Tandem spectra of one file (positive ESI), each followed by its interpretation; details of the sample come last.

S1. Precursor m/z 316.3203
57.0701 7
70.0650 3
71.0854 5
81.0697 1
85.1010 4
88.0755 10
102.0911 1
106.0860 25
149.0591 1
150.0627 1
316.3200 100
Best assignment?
Ion formula C19H42NO2+; adduct and structure open. Retention 6.0 min.
Peak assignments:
m/z 57.0701 C4H9+
m/z 71.0854 C5H11+
m/z 81.0697 C6H9+
m/z 85.1010 C6H13+
m/z 316.3200 C19H42NO2+ (precursor)

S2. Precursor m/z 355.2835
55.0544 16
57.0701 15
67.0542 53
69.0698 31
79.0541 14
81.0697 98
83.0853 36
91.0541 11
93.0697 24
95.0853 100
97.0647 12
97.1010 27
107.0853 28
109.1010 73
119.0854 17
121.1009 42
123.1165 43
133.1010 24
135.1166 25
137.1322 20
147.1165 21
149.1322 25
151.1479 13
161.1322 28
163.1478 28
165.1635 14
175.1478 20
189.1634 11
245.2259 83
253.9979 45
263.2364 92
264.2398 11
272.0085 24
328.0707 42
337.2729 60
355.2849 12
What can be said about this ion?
Ion formula C21H39O4+; adduct and structure open. Retention 6.0 min.
Peak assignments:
m/z 55.0544 C4H7+
m/z 57.0701 C4H9+
m/z 67.0542 C5H7+
m/z 69.0698 C5H9+
m/z 79.0541 C6H7+
m/z 81.0697 C6H9+
m/z 83.0853 C6H11+
m/z 91.0541 C7H7+
m/z 93.0697 C7H9+
m/z 95.0853 C7H11+
m/z 97.0647 C6H9O+
m/z 97.1010 C7H13+
m/z 107.0853 C8H11+
m/z 109.1010 C8H13+
m/z 119.0854 C9H11+
m/z 121.1009 C9H13+
m/z 123.1165 C9H15+
m/z 133.1010 C10H13+
m/z 135.1166 C10H15+
m/z 137.1322 C10H17+
m/z 147.1165 C11H15+
m/z 149.1322 C11H17+
m/z 151.1479 C11H19+
m/z 161.1322 C12H17+ loss of C9H22O4
m/z 163.1478 C12H19+ loss of C9H20O4
m/z 165.1635 C12H21+ loss of C9H18O4
m/z 175.1478 C13H19+ loss of C8H20O4
m/z 189.1634 C14H21+ loss of C7H18O4
m/z 245.2259 C18H29+ loss of C3H10O4
m/z 263.2364 C18H31O+ loss of C3H8O3
m/z 337.2729 C21H37O3+ loss of H2O
m/z 355.2849 C21H39O4+ (precursor)

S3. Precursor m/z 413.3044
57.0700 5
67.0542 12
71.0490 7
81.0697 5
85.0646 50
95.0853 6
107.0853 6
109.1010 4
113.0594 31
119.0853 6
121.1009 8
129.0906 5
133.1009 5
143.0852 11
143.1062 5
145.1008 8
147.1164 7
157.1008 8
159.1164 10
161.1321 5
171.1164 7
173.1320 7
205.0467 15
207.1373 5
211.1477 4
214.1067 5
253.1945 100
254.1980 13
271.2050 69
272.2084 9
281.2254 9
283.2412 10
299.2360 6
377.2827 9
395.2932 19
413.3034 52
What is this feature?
Ion formula C27H41O3+; adduct and structure open. Class: Steroids and steroid derivatives. Retention 6.1 min.
Peak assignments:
m/z 57.0700 C4H9+
m/z 67.0542 C5H7+
m/z 71.0490 C4H7O+
m/z 81.0697 C6H9+
m/z 85.0646 C5H9O+
m/z 95.0853 C7H11+
m/z 107.0853 C8H11+
m/z 109.1010 C8H13+
m/z 113.0594 C6H9O2+
m/z 119.0853 C9H11+
m/z 121.1009 C9H13+
m/z 129.0906 C7H13O2+
m/z 133.1009 C10H13+
m/z 143.0852 C11H11+
m/z 143.1062 C8H15O2+
m/z 145.1008 C11H13+
m/z 147.1164 C11H15+
m/z 157.1008 C12H13+
m/z 159.1164 C12H15+
m/z 161.1321 C12H17+
m/z 171.1164 C13H15+
m/z 173.1320 C13H17+
m/z 207.1373 C13H19O2+
m/z 211.1477 C16H19+
m/z 253.1945 C19H25+ loss of C8H16O3
m/z 271.2050 C19H27O+ loss of C8H14O2
m/z 281.2254 C21H29+ loss of C6H12O3
m/z 283.2412 C21H31+ loss of C6H10O3
m/z 299.2360 C21H31O+ loss of C6H10O2
m/z 377.2827 C27H37O+ loss of 2 H2O
m/z 395.2932 C27H39O2+ loss of H2O
m/z 413.3034 C27H41O3+ (precursor)

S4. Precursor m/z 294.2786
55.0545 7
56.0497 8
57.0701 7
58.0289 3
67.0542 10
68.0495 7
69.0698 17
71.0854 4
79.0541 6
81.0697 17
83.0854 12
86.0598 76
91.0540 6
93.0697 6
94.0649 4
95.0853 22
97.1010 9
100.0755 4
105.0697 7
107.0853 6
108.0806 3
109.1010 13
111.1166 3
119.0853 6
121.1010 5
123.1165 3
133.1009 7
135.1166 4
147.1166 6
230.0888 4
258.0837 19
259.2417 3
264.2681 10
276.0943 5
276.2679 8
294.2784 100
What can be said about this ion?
Ion formula C19H36NO+; adduct and structure open. Retention 6.1 min.
Peak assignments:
m/z 55.0545 C4H7+
m/z 56.0497 C3H6N+
m/z 57.0701 C4H9+
m/z 67.0542 C5H7+
m/z 68.0495 C4H6N+
m/z 69.0698 C5H9+
m/z 71.0854 C5H11+
m/z 79.0541 C6H7+
m/z 81.0697 C6H9+
m/z 83.0854 C6H11+
m/z 86.0598 C4H8NO+
m/z 91.0540 C7H7+
m/z 93.0697 C7H9+
m/z 94.0649 C6H8N+
m/z 95.0853 C7H11+ loss of C12H25NO
m/z 97.1010 C7H13+ loss of C12H23NO
m/z 100.0755 C5H10NO+ loss of C14H26
m/z 105.0697 C8H9+ loss of C11H27NO
m/z 107.0853 C8H11+ loss of C11H25NO
m/z 108.0806 C7H10N+ loss of C12H26O
m/z 109.1010 C8H13+ loss of C11H23NO
m/z 111.1166 C8H15+ loss of C11H21NO
m/z 119.0853 C9H11+ loss of C10H25NO
m/z 121.1010 C9H13+ loss of C10H23NO
m/z 123.1165 C9H15+ loss of C10H21NO
m/z 133.1009 C10H13+ loss of C9H23NO
m/z 135.1166 C10H15+ loss of C9H21NO
m/z 147.1166 C11H15+ loss of C8H21NO
m/z 259.2417 C19H31+ loss of H2O + NH3
m/z 264.2681 C18H34N+ loss of CH2O
m/z 276.2679 C19H34N+ loss of H2O
m/z 294.2784 C19H36NO+ (precursor)

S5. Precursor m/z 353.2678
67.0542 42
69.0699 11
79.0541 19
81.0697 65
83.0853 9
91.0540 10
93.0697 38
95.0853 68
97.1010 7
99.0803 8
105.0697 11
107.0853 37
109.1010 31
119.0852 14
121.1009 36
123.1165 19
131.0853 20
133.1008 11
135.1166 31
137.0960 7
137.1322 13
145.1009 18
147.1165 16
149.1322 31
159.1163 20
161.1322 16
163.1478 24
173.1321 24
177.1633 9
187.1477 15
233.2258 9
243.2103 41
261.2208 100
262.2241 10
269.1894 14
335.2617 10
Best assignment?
[M+H]+ of MG 18:3, C21H36O4. Retention 6.1 min.
Peak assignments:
m/z 67.0542 C5H7+
m/z 69.0699 C5H9+
m/z 79.0541 C6H7+
m/z 81.0697 C6H9+
m/z 83.0853 C6H11+
m/z 91.0540 C7H7+
m/z 93.0697 C7H9+
m/z 95.0853 C7H11+
m/z 97.1010 C7H13+
m/z 99.0803 C6H11O+
m/z 105.0697 C8H9+
m/z 107.0853 C8H11+
m/z 109.1010 C8H13+
m/z 119.0852 C9H11+
m/z 121.1009 C9H13+
m/z 123.1165 C9H15+
m/z 131.0853 C10H11+
m/z 133.1008 C10H13+
m/z 135.1166 C10H15+
m/z 137.0960 C9H13O+
m/z 137.1322 C10H17+
m/z 145.1009 C11H13+
m/z 147.1165 C11H15+
m/z 149.1322 C11H17+
m/z 159.1163 C12H15+ loss of C9H22O4
m/z 161.1322 C12H17+ loss of C9H20O4
m/z 163.1478 C12H19+ loss of C9H18O4
m/z 173.1321 C13H17+ loss of C8H20O4
m/z 177.1633 C13H21+ loss of C8H16O4
m/z 187.1477 C14H19+ loss of C7H18O4
m/z 233.2258 C17H29+ loss of C4H8O4
m/z 243.2103 C18H27+ loss of C3H10O4
m/z 261.2208 C18H29O+ loss of C3H8O3
m/z 269.1894 C19H25O+ loss of C2H12O3

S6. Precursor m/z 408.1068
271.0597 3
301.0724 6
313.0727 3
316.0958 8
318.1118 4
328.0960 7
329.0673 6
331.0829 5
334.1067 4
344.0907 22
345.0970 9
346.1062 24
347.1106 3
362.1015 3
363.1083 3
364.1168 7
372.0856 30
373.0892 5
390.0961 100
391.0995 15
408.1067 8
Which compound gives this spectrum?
Likely formula C22H17NO7 ([M+H]+, ion C22H18NO7+). Retention 6.1 min.
Peak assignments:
m/z 316.0958 C20H14NO3+ loss of C2H4O4
m/z 328.0960 C21H14NO3+ loss of CH4O4
m/z 344.0907 C21H14NO4+ loss of CH2O2 + H2O
m/z 346.1062 C21H16NO4+ loss of CH2O3
m/z 364.1168 C21H18NO5+ loss of CO2
m/z 372.0856 C22H14NO5+ loss of 2 H2O
m/z 390.0961 C22H16NO6+ loss of H2O
m/z 408.1067 C22H18NO7+ (precursor)

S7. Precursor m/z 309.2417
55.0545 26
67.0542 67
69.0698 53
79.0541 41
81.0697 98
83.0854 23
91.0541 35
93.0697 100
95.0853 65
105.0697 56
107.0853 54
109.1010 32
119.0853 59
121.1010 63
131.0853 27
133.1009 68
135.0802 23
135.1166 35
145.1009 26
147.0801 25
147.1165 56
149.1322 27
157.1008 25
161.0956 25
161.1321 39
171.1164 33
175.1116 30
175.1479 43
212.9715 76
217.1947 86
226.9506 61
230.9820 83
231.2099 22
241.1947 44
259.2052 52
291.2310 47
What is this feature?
Ion formula C19H33O3+; adduct and structure open. Retention 6.1 min.
Peak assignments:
m/z 55.0545 C4H7+
m/z 67.0542 C5H7+
m/z 69.0698 C5H9+
m/z 79.0541 C6H7+
m/z 81.0697 C6H9+
m/z 83.0854 C6H11+
m/z 91.0541 C7H7+
m/z 93.0697 C7H9+
m/z 95.0853 C7H11+
m/z 105.0697 C8H9+
m/z 107.0853 C8H11+
m/z 109.1010 C8H13+
m/z 119.0853 C9H11+ loss of C10H22O3
m/z 121.1010 C9H13+ loss of C10H20O3
m/z 131.0853 C10H11+ loss of C9H22O3
m/z 133.1009 C10H13+ loss of C9H20O3
m/z 135.0802 C9H11O+ loss of C10H22O2
m/z 135.1166 C10H15+ loss of C9H18O3
m/z 145.1009 C11H13+ loss of C8H20O3
m/z 147.0801 C10H11O+ loss of C9H22O2
m/z 147.1165 C11H15+ loss of C8H18O3
m/z 149.1322 C11H17+ loss of C8H16O3
m/z 157.1008 C12H13+ loss of C7H20O3
m/z 161.0956 C11H13O+ loss of C8H20O2
m/z 161.1321 C12H17+ loss of C7H16O3
m/z 175.1479 C13H19+ loss of C6H14O3
m/z 217.1947 C16H25+ loss of C3H8O3
m/z 231.2099 C17H27+ loss of C2H6O3
m/z 241.1947 C18H25+ loss of CH8O3
m/z 259.2052 C18H27O+ loss of CH6O2
m/z 291.2310 C19H31O2+ loss of H2O

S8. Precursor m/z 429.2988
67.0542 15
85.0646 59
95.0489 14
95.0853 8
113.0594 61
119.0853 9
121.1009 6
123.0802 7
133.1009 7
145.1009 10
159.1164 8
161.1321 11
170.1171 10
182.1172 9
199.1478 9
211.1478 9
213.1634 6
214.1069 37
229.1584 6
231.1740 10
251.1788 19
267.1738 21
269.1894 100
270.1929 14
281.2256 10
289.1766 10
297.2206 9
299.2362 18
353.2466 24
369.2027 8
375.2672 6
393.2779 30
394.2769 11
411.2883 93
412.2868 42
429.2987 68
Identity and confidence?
Ion formula C27H41O4+; adduct and structure open. Class: Steroids and steroid derivatives. Retention 6.1 min.
Peak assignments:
m/z 67.0542 C5H7+
m/z 85.0646 C5H9O+
m/z 95.0489 C6H7O+
m/z 95.0853 C7H11+
m/z 113.0594 C6H9O2+
m/z 119.0853 C9H11+
m/z 121.1009 C9H13+
m/z 123.0802 C8H11O+
m/z 133.1009 C10H13+
m/z 145.1009 C11H13+
m/z 159.1164 C12H15+
m/z 161.1321 C12H17+
m/z 199.1478 C15H19+
m/z 211.1478 C16H19+
m/z 213.1634 C16H21+
m/z 229.1584 C16H21O+
m/z 231.1740 C16H23O+ loss of C11H18O3
m/z 251.1788 C19H23+ loss of C8H18O4
m/z 267.1738 C19H23O+ loss of C8H18O3
m/z 269.1894 C19H25O+ loss of C8H16O3
m/z 281.2256 C21H29+ loss of C6H12O4
m/z 297.2206 C21H29O+ loss of C6H12O3
m/z 299.2362 C21H31O+ loss of C6H10O3
m/z 353.2466 C24H33O2+ loss of C3H8O2
m/z 375.2672 C27H35O+ loss of 3 H2O
m/z 393.2779 C27H37O2+ loss of 2 H2O
m/z 411.2883 C27H39O3+ loss of H2O
m/z 429.2987 C27H41O4+ (precursor)

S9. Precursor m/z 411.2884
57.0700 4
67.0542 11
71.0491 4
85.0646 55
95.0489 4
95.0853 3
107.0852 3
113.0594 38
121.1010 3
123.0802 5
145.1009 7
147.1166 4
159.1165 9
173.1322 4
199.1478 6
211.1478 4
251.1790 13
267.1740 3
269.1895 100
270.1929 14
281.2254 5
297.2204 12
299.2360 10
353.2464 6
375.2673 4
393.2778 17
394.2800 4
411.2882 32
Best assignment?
Ion formula C27H39O3+; adduct and structure open. Class: Steroids and steroid derivatives. Retention 6.1 min.
Peak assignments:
m/z 67.0542 C5H7+
m/z 85.0646 C5H9O+
m/z 113.0594 C6H9O2+
m/z 123.0802 C8H11O+
m/z 145.1009 C11H13+
m/z 159.1165 C12H15+
m/z 199.1478 C15H19+
m/z 211.1478 C16H19+
m/z 251.1790 C19H23+ loss of C8H16O3
m/z 269.1895 C19H25O+ loss of C8H14O2
m/z 281.2254 C21H29+ loss of C6H10O3
m/z 297.2204 C21H29O+ loss of C6H10O2
m/z 299.2360 C21H31O+ loss of C6H8O2
m/z 353.2464 C24H33O2+ loss of C3H6O
m/z 375.2673 C27H35O+ loss of 2 H2O
m/z 393.2778 C27H37O2+ loss of H2O
m/z 411.2882 C27H39O3+ (precursor)

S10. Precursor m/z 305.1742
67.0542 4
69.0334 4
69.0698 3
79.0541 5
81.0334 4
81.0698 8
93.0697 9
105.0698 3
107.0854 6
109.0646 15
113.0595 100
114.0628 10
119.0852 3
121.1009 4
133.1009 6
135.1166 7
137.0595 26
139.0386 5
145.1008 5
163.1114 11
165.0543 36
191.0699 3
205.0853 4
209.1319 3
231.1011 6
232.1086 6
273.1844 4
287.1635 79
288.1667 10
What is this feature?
Ion formula C18H25O4+; adduct and structure open. Retention 6.2 min.
Peak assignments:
m/z 79.0541 C6H7+
m/z 81.0698 C6H9+
m/z 93.0697 C7H9+
m/z 107.0854 C8H11+ loss of C10H14O4
m/z 109.0646 C7H9O+ loss of C11H16O3
m/z 113.0595 C6H9O2+ loss of C12H16O2
m/z 121.1009 C9H13+ loss of C9H12O4
m/z 133.1009 C10H13+ loss of C8H12O4
m/z 135.1166 C10H15+ loss of C8H10O4
m/z 137.0595 C8H9O2+ loss of C10H16O2
m/z 139.0386 C7H7O3+ loss of C11H18O
m/z 145.1008 C11H13+ loss of C7H12O4
m/z 163.1114 C11H15O+ loss of C7H10O3
m/z 165.0543 C9H9O3+ loss of C9H16O
m/z 205.0853 C12H13O3+ loss of C6H12O
m/z 231.1011 C14H15O3+ loss of C4H10O
m/z 287.1635 C18H23O3+ loss of H2O

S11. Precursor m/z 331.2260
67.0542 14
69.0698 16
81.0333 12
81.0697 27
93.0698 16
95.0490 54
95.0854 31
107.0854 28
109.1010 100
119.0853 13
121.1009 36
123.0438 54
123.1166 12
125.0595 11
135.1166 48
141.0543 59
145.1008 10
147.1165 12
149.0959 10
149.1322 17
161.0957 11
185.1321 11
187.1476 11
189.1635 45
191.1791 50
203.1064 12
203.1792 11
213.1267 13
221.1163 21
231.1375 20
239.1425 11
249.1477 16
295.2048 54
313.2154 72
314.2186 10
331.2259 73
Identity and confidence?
Ion formula C21H31O3+; adduct and structure open. Class: Prenol lipids. Retention 6.2 min.
Peak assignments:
m/z 67.0542 C5H7+
m/z 69.0698 C5H9+
m/z 81.0333 C5H5O+
m/z 81.0697 C6H9+
m/z 93.0698 C7H9+
m/z 95.0490 C6H7O+
m/z 95.0854 C7H11+
m/z 107.0854 C8H11+
m/z 109.1010 C8H13+
m/z 119.0853 C9H11+
m/z 121.1009 C9H13+
m/z 123.0438 C7H7O2+
m/z 123.1166 C9H15+
m/z 125.0595 C7H9O2+
m/z 135.1166 C10H15+ loss of C11H16O3
m/z 141.0543 C7H9O3+ loss of C14H22
m/z 145.1008 C11H13+ loss of C10H18O3
m/z 147.1165 C11H15+ loss of C10H16O3
m/z 149.0959 C10H13O+ loss of C11H18O2
m/z 149.1322 C11H17+ loss of C10H14O3
m/z 161.0957 C11H13O+ loss of C10H18O2
m/z 185.1321 C14H17+ loss of C7H14O3
m/z 187.1476 C14H19+ loss of C7H12O3
m/z 189.1635 C14H21+ loss of C7H10O3
m/z 191.1791 C14H23+ loss of C7H8O3
m/z 203.1064 C13H15O2+ loss of C8H16O
m/z 203.1792 C15H23+ loss of C6H8O3
m/z 213.1267 C15H17O+ loss of C6H14O2
m/z 221.1163 C13H17O3+ loss of C8H14
m/z 231.1375 C15H19O2+ loss of C6H12O
m/z 249.1477 C15H21O3+ loss of C6H10
m/z 295.2048 C21H27O+ loss of 2 H2O
m/z 313.2154 C21H29O2+ loss of H2O
m/z 331.2259 C21H31O3+ (precursor)

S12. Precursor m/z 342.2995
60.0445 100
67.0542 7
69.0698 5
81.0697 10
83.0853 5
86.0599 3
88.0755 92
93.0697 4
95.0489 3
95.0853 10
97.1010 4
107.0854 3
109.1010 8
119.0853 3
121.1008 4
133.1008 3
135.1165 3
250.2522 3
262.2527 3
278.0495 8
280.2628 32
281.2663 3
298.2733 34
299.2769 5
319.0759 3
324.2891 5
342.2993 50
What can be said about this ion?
Best ion formula, uncertain: C20H40NO3+. Retention 6.2 min.
Peak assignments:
m/z 60.0445 C2H6NO+
m/z 67.0542 C5H7+
m/z 69.0698 C5H9+
m/z 81.0697 C6H9+
m/z 83.0853 C6H11+
m/z 88.0755 C4H10NO+
m/z 95.0853 C7H11+
m/z 109.1010 C8H13+
m/z 280.2628 C18H34NO+ loss of C2H6O2
m/z 298.2733 C18H36NO2+ loss of C2H4O
m/z 324.2891 C20H38NO2+ loss of H2O
m/z 342.2993 C20H40NO3+ (precursor)

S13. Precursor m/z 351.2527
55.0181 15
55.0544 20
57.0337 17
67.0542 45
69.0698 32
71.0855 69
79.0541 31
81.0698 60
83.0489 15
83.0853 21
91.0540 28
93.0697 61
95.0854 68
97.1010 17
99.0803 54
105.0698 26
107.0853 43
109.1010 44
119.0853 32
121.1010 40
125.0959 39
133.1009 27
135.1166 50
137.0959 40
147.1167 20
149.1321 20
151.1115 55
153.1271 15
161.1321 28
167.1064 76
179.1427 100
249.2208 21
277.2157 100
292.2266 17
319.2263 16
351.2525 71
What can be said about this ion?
Ion formula C21H35O4+; adduct and structure open. Retention 6.2 min.
Peak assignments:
m/z 55.0181 C3H3O+
m/z 55.0544 C4H7+
m/z 57.0337 C3H5O+
m/z 67.0542 C5H7+
m/z 69.0698 C5H9+
m/z 71.0855 C5H11+
m/z 79.0541 C6H7+
m/z 81.0698 C6H9+
m/z 83.0489 C5H7O+
m/z 83.0853 C6H11+
m/z 91.0540 C7H7+
m/z 93.0697 C7H9+
m/z 95.0854 C7H11+
m/z 97.1010 C7H13+
m/z 99.0803 C6H11O+
m/z 105.0698 C8H9+
m/z 107.0853 C8H11+
m/z 109.1010 C8H13+
m/z 119.0853 C9H11+
m/z 121.1010 C9H13+
m/z 125.0959 C8H13O+
m/z 133.1009 C10H13+
m/z 135.1166 C10H15+
m/z 137.0959 C9H13O+
m/z 147.1167 C11H15+
m/z 149.1321 C11H17+
m/z 151.1115 C10H15O+
m/z 153.1271 C10H17O+ loss of C11H18O3
m/z 161.1321 C12H17+ loss of C9H18O4
m/z 167.1064 C10H15O2+ loss of C11H20O2
m/z 179.1427 C12H19O+ loss of C9H16O3
m/z 249.2208 C17H29O+ loss of C4H6O3
m/z 277.2157 C18H29O2+ loss of C3H6O2
m/z 319.2263 C20H31O3+ loss of CH4O
m/z 351.2525 C21H35O4+ (precursor)

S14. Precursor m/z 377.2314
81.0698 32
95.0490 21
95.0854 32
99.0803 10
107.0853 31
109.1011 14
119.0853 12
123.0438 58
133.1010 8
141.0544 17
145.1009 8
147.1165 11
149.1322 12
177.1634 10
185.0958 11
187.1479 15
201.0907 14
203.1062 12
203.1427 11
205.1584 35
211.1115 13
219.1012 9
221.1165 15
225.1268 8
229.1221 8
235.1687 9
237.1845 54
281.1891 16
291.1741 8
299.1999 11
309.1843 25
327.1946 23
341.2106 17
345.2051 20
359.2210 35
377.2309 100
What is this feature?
Ion formula C22H33O5+; adduct and structure open. Class: Prenol lipids. Retention 6.2 min.
Peak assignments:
m/z 81.0698 C6H9+
m/z 95.0490 C6H7O+
m/z 95.0854 C7H11+
m/z 99.0803 C6H11O+
m/z 107.0853 C8H11+
m/z 109.1011 C8H13+
m/z 119.0853 C9H11+
m/z 123.0438 C7H7O2+
m/z 133.1010 C10H13+
m/z 141.0544 C7H9O3+
m/z 145.1009 C11H13+
m/z 147.1165 C11H15+
m/z 149.1322 C11H17+
m/z 177.1634 C13H21+
m/z 185.0958 C13H13O+ loss of C9H20O4
m/z 187.1479 C14H19+ loss of C8H14O5
m/z 201.0907 C13H13O2+ loss of C9H20O3
m/z 203.1062 C13H15O2+ loss of C9H18O3
m/z 203.1427 C14H19O+ loss of C8H14O4
m/z 205.1584 C14H21O+ loss of C8H12O4
m/z 219.1012 C13H15O3+ loss of C9H18O2
m/z 221.1165 C13H17O3+ loss of C9H16O2
m/z 229.1221 C15H17O2+ loss of C7H16O3
m/z 235.1687 C15H23O2+ loss of C7H10O3
m/z 237.1845 C15H25O2+ loss of C7H8O3
m/z 281.1891 C20H25O+ loss of C2H8O4
m/z 291.1741 C21H23O+ loss of CH10O4
m/z 299.1999 C20H27O2+ loss of C2H6O3
m/z 309.1843 C21H25O2+ loss of CH8O3
m/z 327.1946 C21H27O3+ loss of CH6O2
m/z 341.2106 C22H29O3+ loss of 2 H2O
m/z 345.2051 C21H29O4+ loss of CH4O
m/z 359.2210 C22H31O4+ loss of H2O
m/z 377.2309 C22H33O5+ (precursor)

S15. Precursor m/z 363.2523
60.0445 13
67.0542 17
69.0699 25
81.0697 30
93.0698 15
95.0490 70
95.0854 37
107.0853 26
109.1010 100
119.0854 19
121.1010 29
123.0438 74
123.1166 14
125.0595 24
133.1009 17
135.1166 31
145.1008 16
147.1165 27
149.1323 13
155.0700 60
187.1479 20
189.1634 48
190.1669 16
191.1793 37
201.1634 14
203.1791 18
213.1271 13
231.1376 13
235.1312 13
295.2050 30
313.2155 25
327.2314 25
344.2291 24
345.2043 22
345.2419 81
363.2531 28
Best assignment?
Ion formula C22H35O4+; adduct and structure open. Class: Prenol lipids. Retention 6.3 min.
Peak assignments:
m/z 67.0542 C5H7+
m/z 69.0699 C5H9+
m/z 81.0697 C6H9+
m/z 93.0698 C7H9+
m/z 95.0490 C6H7O+
m/z 95.0854 C7H11+
m/z 107.0853 C8H11+
m/z 109.1010 C8H13+
m/z 119.0854 C9H11+
m/z 121.1010 C9H13+
m/z 123.0438 C7H7O2+
m/z 123.1166 C9H15+
m/z 125.0595 C7H9O2+
m/z 133.1009 C10H13+
m/z 135.1166 C10H15+
m/z 145.1008 C11H13+
m/z 147.1165 C11H15+
m/z 149.1323 C11H17+
m/z 155.0700 C8H11O3+
m/z 187.1479 C14H19+ loss of C8H16O4
m/z 189.1634 C14H21+ loss of C8H14O4
m/z 191.1793 C14H23+ loss of C8H12O4
m/z 201.1634 C15H21+ loss of C7H14O4
m/z 203.1791 C15H23+ loss of C7H12O4
m/z 231.1376 C15H19O2+ loss of C7H16O2
m/z 295.2050 C21H27O+ loss of CH8O3
m/z 313.2155 C21H29O2+ loss of CH6O2
m/z 327.2314 C22H31O2+ loss of 2 H2O
m/z 345.2419 C22H33O3+ loss of H2O
m/z 363.2531 C22H35O4+ (precursor)

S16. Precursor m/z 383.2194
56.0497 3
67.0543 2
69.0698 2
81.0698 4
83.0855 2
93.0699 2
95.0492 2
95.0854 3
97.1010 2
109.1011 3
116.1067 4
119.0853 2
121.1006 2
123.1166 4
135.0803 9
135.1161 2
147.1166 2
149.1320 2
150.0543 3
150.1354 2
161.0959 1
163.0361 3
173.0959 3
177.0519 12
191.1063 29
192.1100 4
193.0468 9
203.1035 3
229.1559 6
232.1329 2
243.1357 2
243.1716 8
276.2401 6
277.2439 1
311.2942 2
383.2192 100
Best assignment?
Likely formula C22H32O4 ([M+Na]+, ion C22H32NaO4+). Retention 6.3 min.
Peak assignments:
m/z 67.0543 C5H7+
m/z 69.0698 C5H9+
m/z 81.0698 C6H9+
m/z 83.0855 C6H11+
m/z 93.0699 C7H9+
m/z 95.0492 C6H7O+
m/z 95.0854 C7H11+
m/z 97.1010 C7H13+
m/z 109.1011 C8H13+
m/z 119.0853 C9H11+
m/z 121.1006 C9H13+
m/z 123.1166 C9H15+
m/z 135.0803 C9H11O+
m/z 135.1161 C10H15+
m/z 147.1166 C11H15+
m/z 149.1320 C11H17+
m/z 161.0959 C11H13O+
m/z 163.0361 C7H8NaO3+
m/z 173.0959 C12H13O+
m/z 177.0519 C8H10NaO3+
m/z 191.1063 C12H15O2+ loss of C10H17NaO2
m/z 193.0468 C8H10NaO4+ loss of C14H22
m/z 203.1035 C11H16NaO2+ loss of C11H16O2
m/z 229.1559 C14H22NaO+ loss of C8H10O3
m/z 243.1357 C14H20NaO2+ loss of C8H12O2
m/z 243.1716 C15H24NaO+ loss of C7H8O3
m/z 383.2192 C22H32NaO4+ (precursor)

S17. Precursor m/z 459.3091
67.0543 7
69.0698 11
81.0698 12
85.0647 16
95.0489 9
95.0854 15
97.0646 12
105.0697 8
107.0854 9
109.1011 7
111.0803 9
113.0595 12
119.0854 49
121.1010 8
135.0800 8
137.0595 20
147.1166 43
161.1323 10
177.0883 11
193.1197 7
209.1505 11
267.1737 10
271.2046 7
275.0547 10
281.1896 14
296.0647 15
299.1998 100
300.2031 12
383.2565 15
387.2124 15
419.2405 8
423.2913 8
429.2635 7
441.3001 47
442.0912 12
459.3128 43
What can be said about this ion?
Ion formula C28H43O5+; adduct and structure open. Retention 6.3 min.
Peak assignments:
m/z 67.0543 C5H7+
m/z 69.0698 C5H9+
m/z 81.0698 C6H9+
m/z 85.0647 C5H9O+
m/z 95.0489 C6H7O+
m/z 95.0854 C7H11+
m/z 97.0646 C6H9O+
m/z 105.0697 C8H9+
m/z 107.0854 C8H11+
m/z 109.1011 C8H13+
m/z 111.0803 C7H11O+
m/z 113.0595 C6H9O2+
m/z 119.0854 C9H11+
m/z 121.1010 C9H13+
m/z 135.0800 C9H11O+
m/z 137.0595 C8H9O2+
m/z 147.1166 C11H15+
m/z 161.1323 C12H17+
m/z 267.1737 C19H23O+ loss of C9H20O4
m/z 271.2046 C19H27O+ loss of C9H16O4
m/z 281.1896 C20H25O+ loss of C8H18O4
m/z 299.1998 C20H27O2+ loss of C8H16O3
m/z 383.2565 C25H35O3+ loss of C3H8O2
m/z 429.2635 C26H37O5+ loss of C2H6
m/z 441.3001 C28H41O4+ loss of H2O
m/z 459.3128 C28H43O5+ (precursor)

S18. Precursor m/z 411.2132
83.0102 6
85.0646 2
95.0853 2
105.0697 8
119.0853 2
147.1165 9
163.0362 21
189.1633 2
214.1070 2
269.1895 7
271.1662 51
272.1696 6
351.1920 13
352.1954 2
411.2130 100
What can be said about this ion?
Likely formula C23H32O5 ([M+Na]+, ion C23H32NaO5+). Retention 6.3 min.
Peak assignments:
m/z 83.0102 C2H4NaO2+
m/z 105.0697 C8H9+
m/z 147.1165 C11H15+
m/z 163.0362 C7H8NaO3+
m/z 189.1633 C14H21+
m/z 269.1895 C19H25O+ loss of C4H7NaO4
m/z 271.1662 C16H24NaO2+ loss of C7H8O3
m/z 351.1920 C21H28NaO3+ loss of C2H4O2
m/z 411.2130 C23H32NaO5+ (precursor)
Ranked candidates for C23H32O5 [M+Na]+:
11% Tricycloalternarene b, CC(=O)OCC(C)=CCCC(C)C1=CCC2(C)OC3=C(CC12)C(=O)C(O)CC3
89% not listed

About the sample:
Organism: Alternaria
Acquired on: Q Exactive
Sample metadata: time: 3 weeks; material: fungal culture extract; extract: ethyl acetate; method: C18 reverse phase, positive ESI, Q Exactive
Title: Chemical and Genetic Fungal Diversity
